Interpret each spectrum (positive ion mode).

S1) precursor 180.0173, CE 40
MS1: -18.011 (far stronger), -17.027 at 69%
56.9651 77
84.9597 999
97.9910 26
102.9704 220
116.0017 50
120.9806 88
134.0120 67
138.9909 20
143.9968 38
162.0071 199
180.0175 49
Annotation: No annotation. tR 37 s.

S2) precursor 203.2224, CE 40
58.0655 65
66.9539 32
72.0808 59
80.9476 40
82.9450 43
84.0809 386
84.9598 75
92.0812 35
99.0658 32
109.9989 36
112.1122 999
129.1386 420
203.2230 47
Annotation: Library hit: Spermine; C10H26N4; [M+H]+; NCCCNCCCCNCCCN. (Organonitrogen compounds). tR 40 s.
Assigned peaks: 58.0655: C3H8N+ (loss of C7H19N3); 72.0808: C4H10N+ (loss of C6H17N3); 84.0809: C5H10N+ (loss of C5H17N3); 129.1386: C7H17N2+ (piece *CCCCNCCCN); 203.2230: C10H27N4+ (precursor)

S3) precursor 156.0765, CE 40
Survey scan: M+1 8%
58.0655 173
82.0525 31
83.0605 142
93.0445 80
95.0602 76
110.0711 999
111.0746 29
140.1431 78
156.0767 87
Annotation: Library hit: histidine; C6H9N3O2; [M+H]+; NC(Cc1c[nH]cn1)C(=O)O. (Carboxylic acids and derivatives). tR 45 s.
Assigned peaks: 83.0605: C4H7N2+ (piece *Cc1c[nH]cn1); 93.0445: C5H5N2+ (loss of CH5NO2); 95.0602: C5H7N2+ (loss of CH3NO2); 110.0711: C5H8N3+ histidine immonium; 156.0767: C6H10N3O2+ (precursor)

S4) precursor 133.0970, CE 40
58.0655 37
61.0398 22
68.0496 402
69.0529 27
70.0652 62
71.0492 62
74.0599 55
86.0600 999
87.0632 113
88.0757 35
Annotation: The ion is C5H13N2O2+. Class: Carboxylic acids and derivatives. tR 45 s.
Structure candidates for C5H12N2O2 [M+H]+, most likely first: 36% Ornithine, NCCCC(N)C(=O)O; 64% something else
Assigned peaks: 68.0496: C4H6N+ (loss of CH7NO2); 70.0652: C4H8N+ (loss of CH5NO2); 71.0492: C4H7O+ (loss of CH6N2O); 74.0599: C3H8NO+ (loss of C2H5NO); 86.0600: C4H8NO+ (loss of CH5NO)

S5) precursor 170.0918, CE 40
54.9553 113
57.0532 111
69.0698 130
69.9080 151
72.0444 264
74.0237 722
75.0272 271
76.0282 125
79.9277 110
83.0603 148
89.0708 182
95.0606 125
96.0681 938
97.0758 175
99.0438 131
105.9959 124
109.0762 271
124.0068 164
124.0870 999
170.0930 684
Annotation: Ion C7H12N3O2+, likely [M+H]+ of C7H11N3O2; structure open. Class: Carboxylic acids and derivatives. tR 47 s.
Structure candidates, most likely first: 25% 1-Methyl-L-histidine, Cn1cnc(CC(N)C(=O)O)c1 as [M+H]+; 13% 3-methylhistidine, C[n+]1c[nH]cc1CC(N)C(=O)O as [M+H]+; 12% 2-amino-3-(2-methylpyrazol-3-yl)propanoic acid, Cn1nccc1CC(N)C(=O)O as [M+H]+; 50% something else
Assigned peaks: 69.0698: C5H9+ (loss of C2H3N3O2); 72.0444: C3H6NO+ (loss of C4H6N2O); 74.0237: C2H4NO2+ (loss of C5H8N2); 83.0603: C4H7N2+ (loss of C3H5NO2); 89.0708: C3H9N2O+ (loss of C4H3NO); 95.0606: C5H7N2+ (loss of C2H5NO2); 97.0758: C5H9N2+ (loss of C2H3NO2); 99.0438: C5H7O2+ (loss of C2H5N3); 109.0762: C6H9N2+ (loss of CH3NO2); 124.0870: C6H10N3+ (loss of CH2O2); 170.0930: C7H12N3O2+ (precursor)

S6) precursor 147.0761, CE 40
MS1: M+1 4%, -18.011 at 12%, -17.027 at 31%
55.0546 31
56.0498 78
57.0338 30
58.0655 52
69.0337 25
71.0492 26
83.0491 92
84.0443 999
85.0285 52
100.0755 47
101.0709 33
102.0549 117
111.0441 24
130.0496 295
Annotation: [M+H]+, C5H10N2O3, O=C(N)CCC(N)C(=O)O, Glutamine [level 2]. Class: Organic acids and derivatives > Carboxylic acids and derivatives. tR 48 s.
Assigned peaks: 56.0498: C3H6N+ (loss of C2H5NO3); 84.0443: C4H6NO+ (loss of CH5NO2); 85.0285: C4H5O2+ (loss of CH6N2O); 101.0709: C4H9N2O+ (loss of CH2O2); 102.0549: C4H8NO2+ (loss of CH3NO); 130.0496: C5H8NO3+ (loss of NH3)

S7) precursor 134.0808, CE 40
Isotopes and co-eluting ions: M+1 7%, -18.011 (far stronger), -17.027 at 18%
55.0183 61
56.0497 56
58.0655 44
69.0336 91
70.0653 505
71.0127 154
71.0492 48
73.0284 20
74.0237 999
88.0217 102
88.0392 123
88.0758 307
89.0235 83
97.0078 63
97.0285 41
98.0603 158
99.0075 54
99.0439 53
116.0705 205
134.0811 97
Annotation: Ion C5H12NO3+, likely [M+H]+ of C5H11NO3; structure open. Class: Carboxylic acids and derivatives. tR 50 s.
Structure candidates for C5H11NO3 [M+H]+, most likely first: 49% 2-amino-4-hydroxypentanoic acid, CC(O)CC(N)C(=O)O; 5% CCC(O)C(N)C(=O)O; 46% something else
Assigned peaks: 55.0183: C3H3O+ (loss of C2H9NO2); 56.0497: C3H6N+ (loss of C2H6O3); 58.0655: C3H8N+ (loss of C2H4O3); 69.0336: C4H5O+ (loss of CH7NO2); 70.0653: C4H8N+ (loss of CH2O2 + H2O); 71.0127: C3H3O2+ (loss of C2H9NO); 71.0492: C4H7O+ (loss of CH5NO2); 74.0237: C2H4NO2+ (loss of C3H8O); 88.0392: C3H6NO2+ (loss of C2H6O); 88.0758: C4H10NO+ (loss of CH2O2); 89.0235: C3H5O3+ (loss of C2H7N); 98.0603: C5H8NO+ (loss of 2 H2O); 99.0439: C5H7O2+ (loss of H2O + NH3); 116.0705: C5H10NO2+ (loss of H2O); 134.0811: C5H12NO3+ (precursor)

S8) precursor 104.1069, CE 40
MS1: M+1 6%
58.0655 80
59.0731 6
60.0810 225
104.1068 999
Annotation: C5H14NO, seen as [M]+; assigned to Choline, C[N+](C)(C)CCO. Class: Organonitrogen compounds. tR 51 s.
Structure candidates for C5H14NO [M]+, most likely first: 93% Choline, C[N+](C)(C)CCO; 7% something else
Assigned peaks: 58.0655: C3H8N+ dimethyliminium; 60.0810: C3H10N+ protonated trimethylamine; 104.1068: C5H14NO+ (precursor)

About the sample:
Organism: Canis lupus familiaris
MS platform: Thermo Q Exactive Orbitrap
Run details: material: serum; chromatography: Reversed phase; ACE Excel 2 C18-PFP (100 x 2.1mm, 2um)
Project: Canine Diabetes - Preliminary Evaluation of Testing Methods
